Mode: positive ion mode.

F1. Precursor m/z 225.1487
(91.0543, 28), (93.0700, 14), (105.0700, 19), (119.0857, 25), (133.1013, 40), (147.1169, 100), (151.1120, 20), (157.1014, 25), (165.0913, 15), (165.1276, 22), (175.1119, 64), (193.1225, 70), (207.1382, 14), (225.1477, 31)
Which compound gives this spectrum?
Likely formula C13H20O3 ([M+H]+, ion C13H21O3+). (p = 0.98). Elutes at 490 s.
Annotated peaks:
  225.1477 C13H21O3+ (precursor)
  207.1382 C13H19O2+ loss of H2O
  193.1225 C12H17O2+ loss of CH4O
  175.1119 C12H15O+ loss of CH6O2
  165.1276 C11H17O+ loss of C2H4O2
  165.0913 C10H13O2+ loss of C3H8O
  157.1014 C12H13+ loss of CH8O3
  151.1120 C10H15O+ loss of C3H6O2
  147.1169 C11H15+ loss of C2H6O3
  119.0857 C9H11+ loss of C4H10O3
  105.0700 C8H9+ loss of C5H12O3
  93.0700 C7H9+ loss of C6H12O3
  91.0543 C7H7+ loss of C6H14O3

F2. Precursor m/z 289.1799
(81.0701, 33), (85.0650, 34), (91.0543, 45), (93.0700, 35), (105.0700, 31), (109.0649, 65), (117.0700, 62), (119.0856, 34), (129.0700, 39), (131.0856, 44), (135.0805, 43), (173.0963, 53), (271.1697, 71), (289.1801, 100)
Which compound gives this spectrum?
Composition C18H25O3+; not identified further. (p = 0.99). Elutes at 485 s.
Annotated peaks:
  289.1801 C18H25O3+ (precursor)
  271.1697 C18H23O2+ loss of H2O
  173.0963 C12H13O+ loss of C6H12O2
  129.0700 C10H9+ loss of C8H16O3
  119.0856 C9H11+ loss of C9H14O3
  117.0700 C9H9+ loss of C9H16O3
  109.0649 C7H9O+ loss of C11H16O2
  105.0700 C8H9+ loss of C10H16O3
  93.0700 C7H9+ loss of C11H16O3
  91.0543 C7H7+ loss of C11H18O3
  85.0650 C5H9O+
  81.0701 C6H9+

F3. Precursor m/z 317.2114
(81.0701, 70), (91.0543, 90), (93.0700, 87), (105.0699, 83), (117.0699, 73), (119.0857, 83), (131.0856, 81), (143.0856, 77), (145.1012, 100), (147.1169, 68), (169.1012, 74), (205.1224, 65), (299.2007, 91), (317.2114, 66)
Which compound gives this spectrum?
Likely formula C20H28O3 ([M+H]+, ion C20H29O3+). (p = 0.72). Elutes at 484 s.
Annotated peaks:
  317.2114 C20H29O3+ (precursor)
  299.2007 C20H27O2+ loss of H2O
  205.1224 C13H17O2+ loss of C7H12O
  169.1012 C13H13+ loss of C7H16O3
  147.1169 C11H15+ loss of C9H14O3
  143.0856 C11H11+ loss of C9H18O3
  119.0857 C9H11+ loss of C11H18O3
  117.0699 C9H9+
  105.0699 C8H9+
  93.0700 C7H9+
  91.0543 C7H7+
  81.0701 C6H9+
Ranked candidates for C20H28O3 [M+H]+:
  CCC=CC=COC=CC=CCC=CCC=CCCCC(=O)O (6%)
  CC(C)c1ccc2c(c1)C(O)CC1C(C)(C(=O)O)CCCC21C (5%)
  CCC=CCC=CC=CC=CC1OC(=O)CCCC=CCC1O (3%)
  CC=CC1CC2OC2C1C=CCC=CCC=CCCCC(=O)O (3%)
  not listed (83%)

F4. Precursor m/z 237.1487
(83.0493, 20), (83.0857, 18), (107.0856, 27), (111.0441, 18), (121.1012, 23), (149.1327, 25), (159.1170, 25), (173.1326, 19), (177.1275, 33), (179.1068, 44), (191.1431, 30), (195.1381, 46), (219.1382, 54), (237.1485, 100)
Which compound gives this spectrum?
Composition C14H21O3+; not identified further. (p = 1.00). Elutes at 492 s.
Annotated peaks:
  237.1485 C14H21O3+ (precursor)
  219.1382 C14H19O2+ loss of H2O
  195.1381 C12H19O2+ loss of C2H2O
  191.1431 C13H19O+ loss of CH2O2
  179.1068 C11H15O2+ loss of C3H6O
  177.1275 C12H17O+ loss of C2H4O2
  173.1326 C13H17+ loss of CH2O2 + H2O
  159.1170 C12H15+ loss of C2H6O3
  149.1327 C11H17+ loss of C3H4O3
  111.0441 C6H7O2+ loss of C8H14O
  107.0856 C8H11+ loss of C6H10O3
  83.0857 C6H11+ loss of C8H10O3
  83.0493 C5H7O+ loss of C9H14O2

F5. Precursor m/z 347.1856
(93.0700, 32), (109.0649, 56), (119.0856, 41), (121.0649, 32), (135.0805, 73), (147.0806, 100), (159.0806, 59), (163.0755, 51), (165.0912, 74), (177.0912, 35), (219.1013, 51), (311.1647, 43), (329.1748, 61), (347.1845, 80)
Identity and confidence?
Composition C20H27O5+; not identified further. (p = 1.00). Elutes at 491 s.
Annotated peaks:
  347.1845 C20H27O5+ (precursor)
  329.1748 C20H25O4+ loss of H2O
  311.1647 C20H23O3+ loss of 2 H2O
  219.1013 C13H15O3+ loss of C7H12O2
  177.0912 C11H13O2+ loss of C9H14O3
  165.0912 C10H13O2+ loss of C10H14O3
  163.0755 C10H11O2+ loss of C10H16O3
  159.0806 C11H11O+ loss of C9H16O4
  147.0806 C10H11O+
  121.0649 C8H9O+
  119.0856 C9H11+
  109.0649 C7H9O+
  93.0700 C7H9+

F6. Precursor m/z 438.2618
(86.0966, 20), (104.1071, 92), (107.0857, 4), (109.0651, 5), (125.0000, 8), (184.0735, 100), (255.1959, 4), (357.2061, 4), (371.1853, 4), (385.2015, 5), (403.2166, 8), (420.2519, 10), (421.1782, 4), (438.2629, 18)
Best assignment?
lysophosphatidylcholine; LPC 12:1; C20H40NO7P; [M+H]+. Elutes at 489 s.
Annotated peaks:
  438.2629 C20H41NO7P+ (precursor)
  420.2519 C20H39NO6P+ loss of H2O
  255.1959 C15H27O3+ loss of C5H14NO4P
  184.0735 C5H15NO4P+
  125.0000 C2H6O4P+
  109.0651 C7H9O+
  104.1071 C5H14NO+
  86.0966 C5H12N+

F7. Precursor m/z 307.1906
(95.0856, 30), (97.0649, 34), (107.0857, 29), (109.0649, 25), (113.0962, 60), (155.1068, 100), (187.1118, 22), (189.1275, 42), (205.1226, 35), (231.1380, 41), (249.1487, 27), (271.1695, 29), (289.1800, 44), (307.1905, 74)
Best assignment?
Composition C18H27O4+; not identified further. (p = 1.00). Elutes at 486 s.
Annotated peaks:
  307.1905 C18H27O4+ (precursor)
  289.1800 C18H25O3+ loss of H2O
  271.1695 C18H23O2+ loss of 2 H2O
  249.1487 C15H21O3+ loss of C3H6O
  231.1380 C15H19O2+ loss of C3H8O2
  205.1226 C13H17O2+ loss of C5H10O2
  189.1275 C13H17O+ loss of C5H10O3
  187.1118 C13H15O+ loss of C5H12O3
  155.1068 C9H15O2+ loss of C9H12O2
  113.0962 C7H13O+ loss of C11H14O3
  109.0649 C7H9O+ loss of C11H18O3
  107.0857 C8H11+
  97.0649 C6H9O+
  95.0856 C7H11+

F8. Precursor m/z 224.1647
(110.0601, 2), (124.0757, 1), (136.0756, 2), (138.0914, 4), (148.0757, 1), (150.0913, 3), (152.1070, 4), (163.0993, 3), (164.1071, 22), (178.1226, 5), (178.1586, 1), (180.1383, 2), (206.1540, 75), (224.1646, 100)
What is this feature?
Likely formula C13H21NO2 ([M+H]+, ion C13H22NO2+). (p = 0.85). Elutes at 484 s.
Annotated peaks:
  224.1646 C13H22NO2+ (precursor)
  206.1540 C13H20NO+ loss of H2O
  178.1226 C11H16NO+ loss of C2H6O
  164.1071 C10H14NO+ loss of C3H8O
  152.1070 C9H14NO+ loss of C4H8O
  138.0914 C8H12NO+ loss of C5H10O

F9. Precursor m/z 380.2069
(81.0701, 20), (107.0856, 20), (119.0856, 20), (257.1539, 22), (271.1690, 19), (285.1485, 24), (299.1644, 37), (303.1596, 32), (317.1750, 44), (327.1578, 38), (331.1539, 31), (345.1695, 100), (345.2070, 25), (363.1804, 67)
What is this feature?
Likely formula C20H26O6 ([M+NH4]+, ion C20H30NO6+). (p = 0.94). Elutes at 488 s.
Annotated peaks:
  363.1804 C20H27O6+ loss of NH3
  345.1695 C20H25O5+ loss of H2O + NH3
  331.1539 C19H23O5+ loss of CH7NO
  317.1750 C19H25O4+ loss of CH5NO2
  303.1596 C18H23O4+ loss of C2H7NO2
  299.1644 C19H23O3+ loss of CH7NO3
  285.1485 C18H21O3+ loss of C2H9NO3
  271.1690 C18H23O2+ loss of C2H7NO4
  257.1539 C17H21O2+ loss of C3H9NO4
  119.0856 C9H11+
  107.0856 C8H11+
  81.0701 C6H9+

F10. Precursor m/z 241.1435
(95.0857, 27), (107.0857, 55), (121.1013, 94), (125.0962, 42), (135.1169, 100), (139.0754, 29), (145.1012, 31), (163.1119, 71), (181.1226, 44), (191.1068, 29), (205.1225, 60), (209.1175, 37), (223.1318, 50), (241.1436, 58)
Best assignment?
Likely formula C13H20O4 ([M+H]+, ion C13H21O4+). (p = 0.94). Elutes at 482 s.
Annotated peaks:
  241.1436 C13H21O4+ (precursor)
  209.1175 C12H17O3+ loss of CH4O
  205.1225 C13H17O2+ loss of 2 H2O
  191.1068 C12H15O2+ loss of CH6O2
  181.1226 C11H17O2+ loss of C2H4O2
  163.1119 C11H15O+ loss of C2H6O3
  139.0754 C8H11O2+ loss of C5H10O2
  135.1169 C10H15+ loss of C3H6O4
  125.0962 C8H13O+ loss of C5H8O3
  107.0857 C8H11+ loss of C5H10O4
  95.0857 C7H11+ loss of C6H10O4

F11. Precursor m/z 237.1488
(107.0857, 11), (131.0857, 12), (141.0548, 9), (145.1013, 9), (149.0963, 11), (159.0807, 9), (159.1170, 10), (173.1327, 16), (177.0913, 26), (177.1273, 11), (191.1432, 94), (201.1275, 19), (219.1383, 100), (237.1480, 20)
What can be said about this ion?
Likely formula C14H20O3 ([M+H]+, ion C14H21O3+). (p = 0.93). Elutes at 487 s.
Annotated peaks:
  237.1480 C14H21O3+ (precursor)
  219.1383 C14H19O2+ loss of H2O
  201.1275 C14H17O+ loss of 2 H2O
  191.1432 C13H19O+ loss of CH2O2
  177.1273 C12H17O+ loss of C2H4O2
  177.0913 C11H13O2+ loss of C3H8O
  173.1327 C13H17+ loss of CH2O2 + H2O
  159.1170 C12H15+ loss of C2H6O3
  159.0807 C11H11O+ loss of C3H10O2
  149.0963 C10H13O+ loss of C4H8O2
  141.0548 C7H9O3+ loss of C7H12
  107.0857 C8H11+ loss of C6H10O3

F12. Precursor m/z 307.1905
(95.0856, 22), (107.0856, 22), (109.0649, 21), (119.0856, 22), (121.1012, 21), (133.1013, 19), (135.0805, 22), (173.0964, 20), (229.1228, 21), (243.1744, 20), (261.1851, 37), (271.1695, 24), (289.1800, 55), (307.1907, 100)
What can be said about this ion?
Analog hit: parthenolide | C=C1C(=O)OC2C1CCC(C)=CCCC1(C)OC21 | [M+H]+ | delta +58.0419 | +C3H6O. Ion C18H27O4+, neutral C18H26O4. Treat the relationship as a lead only. Elutes at 494 s.
Annotated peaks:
  307.1907 C18H27O4+ (precursor)
  289.1800 C18H25O3+ loss of H2O
  271.1695 C18H23O2+ loss of 2 H2O
  261.1851 C17H25O2+ loss of CH2O2
  243.1744 C17H23O+ loss of CH2O2 + H2O
  229.1228 C15H17O2+ loss of C3H10O2
  173.0964 C12H13O+ loss of C6H14O3
  119.0856 C9H11+ loss of C9H16O4
  109.0649 C7H9O+ loss of C11H18O3
  107.0856 C8H11+
  95.0856 C7H11+

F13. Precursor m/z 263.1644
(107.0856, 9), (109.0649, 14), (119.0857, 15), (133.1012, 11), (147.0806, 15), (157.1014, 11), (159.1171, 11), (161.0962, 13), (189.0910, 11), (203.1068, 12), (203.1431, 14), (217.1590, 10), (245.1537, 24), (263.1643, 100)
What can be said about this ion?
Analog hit: artemisinin | CC1CCC2C(C)C(=O)OC3OC4(C)CCC1C32OO4 | [M+H-H2O]+ | delta -1.9793 | +CH2 -O. Ion formula C16H23O3+. The formula is firmer than the structure. Elutes at 489 s.
Annotated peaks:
  263.1643 C16H23O3+ (precursor)
  245.1537 C16H21O2+ loss of H2O
  217.1590 C15H21O+ loss of CH2O2
  203.1431 C14H19O+ loss of C2H4O2
  189.0910 C12H13O2+ loss of C4H10O
  161.0962 C11H13O+ loss of C5H10O2
  159.1171 C12H15+ loss of C4H8O3
  157.1014 C12H13+ loss of C4H10O3
  147.0806 C10H11O+ loss of C6H12O2
  119.0857 C9H11+ loss of C7H12O3
  109.0649 C7H9O+ loss of C9H14O2
  107.0856 C8H11+ loss of C8H12O3

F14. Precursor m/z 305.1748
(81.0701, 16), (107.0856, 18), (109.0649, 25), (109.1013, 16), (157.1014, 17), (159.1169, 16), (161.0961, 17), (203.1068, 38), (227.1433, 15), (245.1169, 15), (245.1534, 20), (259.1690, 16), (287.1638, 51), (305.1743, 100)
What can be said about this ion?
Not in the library, but it fragments like parthenolide (C=C1C(=O)OC2C1CCC(C)=CCCC1(C)OC21) offset by +56.0262 = +C3H4O. That gives C18H24O4 ([M+H]+). The link is tentative. Elutes at 486 s.
Annotated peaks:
  305.1743 C18H25O4+ (precursor)
  287.1638 C18H23O3+ loss of H2O
  259.1690 C17H23O2+ loss of CH2O2
  245.1534 C16H21O2+ loss of C2H4O2
  245.1169 C15H17O3+ loss of C3H8O
  227.1433 C16H19O+ loss of C2H6O3
  203.1068 C13H15O2+ loss of C5H10O2
  161.0961 C11H13O+ loss of C7H12O3
  159.1169 C12H15+ loss of C6H10O4
  157.1014 C12H13+ loss of C6H12O4
  109.1013 C8H13+ loss of C10H12O4
  109.0649 C7H9O+ loss of C11H16O3
  107.0856 C8H11+ loss of C10H14O4
  81.0701 C6H9+

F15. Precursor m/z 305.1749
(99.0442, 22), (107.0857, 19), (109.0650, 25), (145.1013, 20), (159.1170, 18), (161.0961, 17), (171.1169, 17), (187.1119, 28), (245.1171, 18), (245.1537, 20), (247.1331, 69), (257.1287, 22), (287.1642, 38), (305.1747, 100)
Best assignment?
Composition C18H25O4+; not identified further. (p = 1.00). Elutes at 478 s.
Annotated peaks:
  305.1747 C18H25O4+ (precursor)
  287.1642 C18H23O3+ loss of H2O
  247.1331 C15H19O3+ loss of C3H6O
  245.1537 C16H21O2+ loss of C2H4O2
  245.1171 C15H17O3+ loss of C3H8O
  187.1119 C13H15O+ loss of C5H10O3
  171.1169 C13H15+ loss of C5H10O4
  161.0961 C11H13O+ loss of C7H12O3
  159.1170 C12H15+ loss of C6H10O4
  109.0650 C7H9O+ loss of C11H16O3
  107.0857 C8H11+ loss of C10H14O4
  99.0442 C5H7O2+

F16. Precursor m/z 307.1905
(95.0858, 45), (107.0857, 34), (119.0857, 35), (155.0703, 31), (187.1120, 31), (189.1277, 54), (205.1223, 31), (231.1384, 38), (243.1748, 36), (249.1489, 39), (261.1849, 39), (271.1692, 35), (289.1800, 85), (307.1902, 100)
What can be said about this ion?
Composition C18H27O4+; not identified further. (p = 1.00). Elutes at 478 s.
Annotated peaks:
  307.1902 C18H27O4+ (precursor)
  289.1800 C18H25O3+ loss of H2O
  271.1692 C18H23O2+ loss of 2 H2O
  261.1849 C17H25O2+ loss of CH2O2
  249.1489 C15H21O3+ loss of C3H6O
  243.1748 C17H23O+ loss of CH2O2 + H2O
  231.1384 C15H19O2+ loss of C3H8O2
  205.1223 C13H17O2+ loss of C5H10O2
  189.1277 C13H17O+ loss of C5H10O3
  187.1120 C13H15O+ loss of C5H12O3
  155.0703 C8H11O3+ loss of C10H16O
  119.0857 C9H11+ loss of C9H16O4
  107.0857 C8H11+
  95.0858 C7H11+

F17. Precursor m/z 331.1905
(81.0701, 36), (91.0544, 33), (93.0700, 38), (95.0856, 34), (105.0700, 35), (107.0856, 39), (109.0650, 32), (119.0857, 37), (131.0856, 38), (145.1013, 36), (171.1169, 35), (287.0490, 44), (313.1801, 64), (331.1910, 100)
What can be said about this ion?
Composition C20H27O4+; not identified further. (p = 1.00). Elutes at 487 s.
Annotated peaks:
  331.1910 C20H27O4+ (precursor)
  313.1801 C20H25O3+ loss of H2O
  171.1169 C13H15+ loss of C7H12O4
  119.0857 C9H11+
  109.0650 C7H9O+
  107.0856 C8H11+
  105.0700 C8H9+
  95.0856 C7H11+
  93.0700 C7H9+
  91.0544 C7H7+
  81.0701 C6H9+

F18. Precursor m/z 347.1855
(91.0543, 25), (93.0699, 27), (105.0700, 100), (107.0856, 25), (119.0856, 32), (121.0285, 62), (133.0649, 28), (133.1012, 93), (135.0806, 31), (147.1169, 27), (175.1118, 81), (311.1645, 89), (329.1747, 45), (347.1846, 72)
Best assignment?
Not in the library, but it fragments like 5-[2-(furan-3-yl)ethyl]-8a-(hydroxymethyl)-5,6-dimethyl-3,4,4a,6,7,8-hexahydronaphthalene-1-carboxylic acid (CC1CCC2(CO)C(C(=O)O)=CCCC2C1(C)CCc1ccoc1) offset by +13.9793 = +O -H2. Likely C20H26O5, observed as [M+H]+. Treat the relationship as a lead only. Elutes at 485 s.
Annotated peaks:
  347.1846 C20H27O5+ (precursor)
  329.1747 C20H25O4+ loss of H2O
  311.1645 C20H23O3+ loss of 2 H2O
  147.1169 C11H15+
  133.0649 C9H9O+
  121.0285 C7H5O2+
  119.0856 C9H11+
  107.0856 C8H11+
  105.0700 C8H9+
  93.0699 C7H9+
  91.0543 C7H7+

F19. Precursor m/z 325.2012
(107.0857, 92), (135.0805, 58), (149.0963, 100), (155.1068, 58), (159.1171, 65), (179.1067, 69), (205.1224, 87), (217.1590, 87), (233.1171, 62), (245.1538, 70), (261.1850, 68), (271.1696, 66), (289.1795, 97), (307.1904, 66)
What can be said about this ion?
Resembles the [M+H]+ spectrum of Verrucarol (CC1=CC2OC3CC(O)C(C)(C2(CO)CC1)C31CO1, m/z 267.1591); the precursor differs by +C3H6O. Likely C18H28O5, observed as [M+H]+. Treat the relationship as a lead only. Elutes at 487 s.
Annotated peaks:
  307.1904 C18H27O4+ loss of H2O
  289.1795 C18H25O3+ loss of 2 H2O
  271.1696 C18H23O2+ loss of 3 H2O
  261.1850 C17H25O2+ loss of CH2O2 + H2O
  245.1538 C16H21O2+ loss of C2H8O3
  217.1590 C15H21O+ loss of C3H8O4
  205.1224 C13H17O2+ loss of C5H12O3
  179.1067 C11H15O2+ loss of C7H14O3
  159.1171 C12H15+ loss of C6H14O5
  155.1068 C9H15O2+ loss of C9H14O3
  107.0857 C8H11+

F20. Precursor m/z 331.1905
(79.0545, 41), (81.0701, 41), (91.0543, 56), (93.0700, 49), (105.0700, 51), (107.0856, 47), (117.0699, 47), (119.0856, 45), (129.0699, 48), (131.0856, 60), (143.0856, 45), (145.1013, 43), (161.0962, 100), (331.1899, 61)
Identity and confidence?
Composition C20H27O4+; not identified further. (p = 1.00). Elutes at 481 s.
Annotated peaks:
  331.1899 C20H27O4+ (precursor)
  161.0962 C11H13O+ loss of C9H14O3
  143.0856 C11H11+ loss of C9H16O4
  129.0699 C10H9+
  119.0856 C9H11+
  117.0699 C9H9+
  107.0856 C8H11+
  105.0700 C8H9+
  93.0700 C7H9+
  91.0543 C7H7+
  81.0701 C6H9+
  79.0545 C6H7+

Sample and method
Source given for the study: Ocean Environmental Samples
Mass spectrometer: Q Exactive
Study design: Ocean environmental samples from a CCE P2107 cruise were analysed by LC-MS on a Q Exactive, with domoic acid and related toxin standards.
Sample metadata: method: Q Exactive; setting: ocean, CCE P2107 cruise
Data set: 220420 CCEP2107JA EnvMetabOrbi
Keywords: Ocean
